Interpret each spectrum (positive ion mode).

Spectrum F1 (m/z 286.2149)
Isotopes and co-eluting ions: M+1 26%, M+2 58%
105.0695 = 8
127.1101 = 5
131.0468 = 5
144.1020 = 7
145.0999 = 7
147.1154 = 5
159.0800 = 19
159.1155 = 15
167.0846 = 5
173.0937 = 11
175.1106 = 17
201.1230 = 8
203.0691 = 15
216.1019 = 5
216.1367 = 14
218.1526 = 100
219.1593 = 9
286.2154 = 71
Ion formula C19H28NO+; adduct and structure open. (p = 0.94). Retention time: 357 s. Collision energy 20.
Ranked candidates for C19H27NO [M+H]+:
  Pentazocine, CC(C)=CCN1CCC2(C)c3cc(O)ccc3CC1C2C, p=0.34
  CC=C(C)CN1CCC2(C)c3cc(O)ccc3CC1C2C, p=0.10
  CC(C)=CCN1C2CCCC(c3cccc(O)c3)(C2)C1C, p=0.07
  C=CCCCN1CCC2(C)c3cc(O)ccc3CC1C2C, p=0.03
  not listed, p=0.46
Assigned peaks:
  105.0695: C8H9+
  127.1101: C8H15O+
  145.0999: C11H13+
  147.1154: C11H15+
  159.0800: C11H11O+
  159.1155: C12H15+
  175.1106: C12H15O+
  216.1367: C14H18NO+ (loss of C5H10)
  218.1526: C14H20NO+ (loss of C5H8)
  286.2154: precursor

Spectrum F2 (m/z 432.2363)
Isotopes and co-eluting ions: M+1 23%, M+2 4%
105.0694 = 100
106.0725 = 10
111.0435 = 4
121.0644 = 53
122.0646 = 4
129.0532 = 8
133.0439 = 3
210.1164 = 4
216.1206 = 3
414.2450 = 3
C24H34NO6+; most likely C24H30O6 as [M+NH4]+. No structure assigned. (p = 0.99). Retention time: 347 s. Collision energy 32.
Assigned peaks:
  105.0694: C8H9+
  111.0435: C6H7O2+
  121.0644: C8H9O+
  129.0532: C6H9O3+

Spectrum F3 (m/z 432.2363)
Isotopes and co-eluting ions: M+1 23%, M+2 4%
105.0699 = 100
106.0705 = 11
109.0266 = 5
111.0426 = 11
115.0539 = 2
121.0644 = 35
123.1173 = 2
C24H34NO6+; most likely C24H30O6 as [M+NH4]+. No structure assigned. (p = 0.98). Retention time: 337 s. Collision energy 32.
Assigned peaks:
  105.0699: C8H9+
  111.0426: C6H7O2+
  121.0644: C8H9O+

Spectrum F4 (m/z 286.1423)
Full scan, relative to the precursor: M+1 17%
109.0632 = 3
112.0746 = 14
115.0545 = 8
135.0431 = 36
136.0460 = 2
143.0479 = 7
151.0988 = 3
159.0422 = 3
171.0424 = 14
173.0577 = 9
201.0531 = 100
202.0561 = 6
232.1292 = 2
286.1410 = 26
Piperine, C17H19NO3, [M+H]+, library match (level 2). SMILES O=C(C=CC=Cc1ccc2c(c1)OCO2)N1CCCCC1. (Alkaloids and derivatives). Retention time: 382 s. Collision energy 20.
Assigned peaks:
  112.0746: C6H10NO+
  115.0545: C9H7+
  135.0431: C8H7O2+
  143.0479: C10H7O+
  159.0422: C10H7O2+
  171.0424: C11H7O2+
  173.0577: C11H9O2+
  201.0531: C12H9O3+ (loss of C5H11N)
  286.1410: precursor

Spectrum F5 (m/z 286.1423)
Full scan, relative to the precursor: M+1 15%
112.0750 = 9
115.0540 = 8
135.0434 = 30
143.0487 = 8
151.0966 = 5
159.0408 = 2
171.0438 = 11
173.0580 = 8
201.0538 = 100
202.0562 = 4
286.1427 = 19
Piperine, C17H19NO3, [M+H]+, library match (level 2). SMILES O=C(C=CC=Cc1ccc2c(c1)OCO2)N1CCCCC1. Class: Alkaloids and derivatives. Retention time: 390 s. Collision energy 20.
Assigned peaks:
  112.0750: C6H10NO+
  115.0540: C9H7+
  135.0434: C8H7O2+
  143.0487: C10H7O+
  171.0438: C11H7O2+
  173.0580: C11H9O2+
  201.0538: C12H9O3+ (loss of C5H11N)
  286.1427: precursor

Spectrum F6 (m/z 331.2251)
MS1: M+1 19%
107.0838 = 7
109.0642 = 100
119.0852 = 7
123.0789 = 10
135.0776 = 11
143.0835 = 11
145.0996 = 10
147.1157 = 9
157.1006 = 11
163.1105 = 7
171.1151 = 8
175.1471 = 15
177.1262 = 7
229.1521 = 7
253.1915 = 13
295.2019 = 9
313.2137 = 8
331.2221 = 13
Formula C21H30O3, ion [M+H]+. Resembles hydroxyprogesterone (O=C1C=C2CCC3C(CCC4(C)C3CCC4(O)C(C)=O)C2(C)CC1) but not peak for peak; possibly an isomer. The spectrum does not separate it from 17alpha-hydroxyprogesterone (CC(=O)C1(O)CCC2C3CC=C4CC(=O)CCC4(C)C3CCC21C). Compound class: Steroids and steroid derivatives. Retention time: 365 s. Collision energy 24.
Assigned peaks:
  109.0642: C7H9O+
  119.0852: C9H11+
  123.0789: C8H11O+
  145.0996: C11H13+
  147.1157: C11H15+
  157.1006: C12H13+
  163.1105: C11H15O+
  171.1151: C13H15+
  175.1471: C13H19+
  177.1262: C12H17O+
  313.2137: C21H29O2+ (loss of H2O)
  331.2221: precursor

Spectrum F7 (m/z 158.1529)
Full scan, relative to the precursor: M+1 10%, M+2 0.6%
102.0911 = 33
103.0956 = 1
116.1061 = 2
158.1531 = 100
C9H20NO+; most likely C9H19NO as [M+H]+. No structure assigned. (p = 0.99). Retention time: 355 s. Collision energy 10.
Assigned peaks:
  102.0911: C5H12NO+ (loss of C4H8)
  116.1061: C6H14NO+ (loss of C3H6)
  158.1531: precursor

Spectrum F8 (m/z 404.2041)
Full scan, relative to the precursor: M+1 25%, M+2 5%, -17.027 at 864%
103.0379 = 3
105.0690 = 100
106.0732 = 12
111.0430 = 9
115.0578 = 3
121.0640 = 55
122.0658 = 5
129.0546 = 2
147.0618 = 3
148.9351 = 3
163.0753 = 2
C22H30NO6+; most likely C22H26O6 as [M+NH4]+. No structure assigned. (p = 0.94). Retention time: 330 s. Collision energy 30.
Ranked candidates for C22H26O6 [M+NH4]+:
  Cc1ccc(C2OC3COC(c4ccc(C)cc4)OC3C(C(O)CO)O2)cc1, p=0.47
  Cc1ccc(C2OCC(C(O)C(O)C3COC(c4ccc(C)cc4)O3)O2)cc1, p=0.09
  Cc1ccccc1C1OC2COC(c3ccccc3C)OC2C(C(O)CO)O1, p=0.04
  Cc1ccc(C2OCC(C3OC(c4ccc(C)cc4)OC3C(O)CO)O2)cc1, p=0.03
  not listed, p=0.37
Assigned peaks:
  105.0690: C8H9+
  111.0430: C6H7O2+
  121.0640: C8H9O+

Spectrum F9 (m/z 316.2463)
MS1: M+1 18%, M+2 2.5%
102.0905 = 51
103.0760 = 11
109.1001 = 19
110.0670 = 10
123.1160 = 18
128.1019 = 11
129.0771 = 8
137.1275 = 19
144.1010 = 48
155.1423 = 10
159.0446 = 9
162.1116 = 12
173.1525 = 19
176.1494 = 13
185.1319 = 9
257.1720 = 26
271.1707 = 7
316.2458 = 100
Ion formula C17H34NO4+; adduct and structure open. (p = 0.98). Retention time: 368 s. Collision energy 23.
Assigned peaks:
  102.0905: C5H12NO+
  109.1001: C8H13+
  123.1160: C9H15+
  144.1010: C7H14NO2+
  155.1423: C10H19O+
  162.1116: C7H16NO3+
  173.1525: C10H21O2+
  185.1319: C14H17+
  316.2458: precursor

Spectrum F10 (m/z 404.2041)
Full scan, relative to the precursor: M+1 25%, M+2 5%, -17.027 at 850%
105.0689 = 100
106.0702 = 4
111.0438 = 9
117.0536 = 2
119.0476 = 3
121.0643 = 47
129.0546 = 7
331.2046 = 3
C22H30NO6+; most likely C22H26O6 as [M+NH4]+. No structure assigned. (p = 0.94). Retention time: 338 s. Collision energy 30.
Ranked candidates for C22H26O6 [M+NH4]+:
  Cc1ccc(C2OC3COC(c4ccc(C)cc4)OC3C(C(O)CO)O2)cc1, p=0.47
  Cc1ccc(C2OCC(C(O)C(O)C3COC(c4ccc(C)cc4)O3)O2)cc1, p=0.09
  Cc1ccccc1C1OC2COC(c3ccccc3C)OC2C(C(O)CO)O1, p=0.04
  Cc1ccc(C2OCC(C3OC(c4ccc(C)cc4)OC3C(O)CO)O2)cc1, p=0.03
  not listed, p=0.37
Assigned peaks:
  105.0689: C8H9+
  111.0438: C6H7O2+
  121.0643: C8H9O+
  129.0546: C6H9O3+

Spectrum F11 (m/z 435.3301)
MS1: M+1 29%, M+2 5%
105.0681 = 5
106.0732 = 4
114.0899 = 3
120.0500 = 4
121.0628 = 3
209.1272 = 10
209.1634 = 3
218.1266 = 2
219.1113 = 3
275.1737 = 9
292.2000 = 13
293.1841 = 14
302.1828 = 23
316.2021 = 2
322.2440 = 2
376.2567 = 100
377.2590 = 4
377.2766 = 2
Ion formula C24H43N4O3+; adduct and structure open. This ion alone may not settle the call. (p = 0.96). Retention time: 369 s. Collision energy 32.
Assigned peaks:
  209.1272: C11H17N2O2+
  275.1737: C16H23N2O2+
  292.2000: C16H26N3O2+
  293.1841: C16H25N2O3+
  376.2567: C21H34N3O3+ (loss of C3H9N)

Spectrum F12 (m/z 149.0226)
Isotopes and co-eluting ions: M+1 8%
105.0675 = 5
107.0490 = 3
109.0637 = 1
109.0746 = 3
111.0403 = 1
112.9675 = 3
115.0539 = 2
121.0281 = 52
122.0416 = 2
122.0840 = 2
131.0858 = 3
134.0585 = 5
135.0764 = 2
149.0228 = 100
Ion formula C8H5O3+; adduct and structure open. (p = 0.92). Retention time: 326 s. Collision energy 9.
Assigned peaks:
  121.0281: C7H5O2+ (loss of CO)
  149.0228: precursor

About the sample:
Source: Homo sapiens
Mass spectrometer: Agilent 6550 QTOF
Method: RPLC positive mode
Clinical group: unexplained infertility
Material: follicular fluid
Sample: fertility status: UI; sample source: Follicular fluid
Project: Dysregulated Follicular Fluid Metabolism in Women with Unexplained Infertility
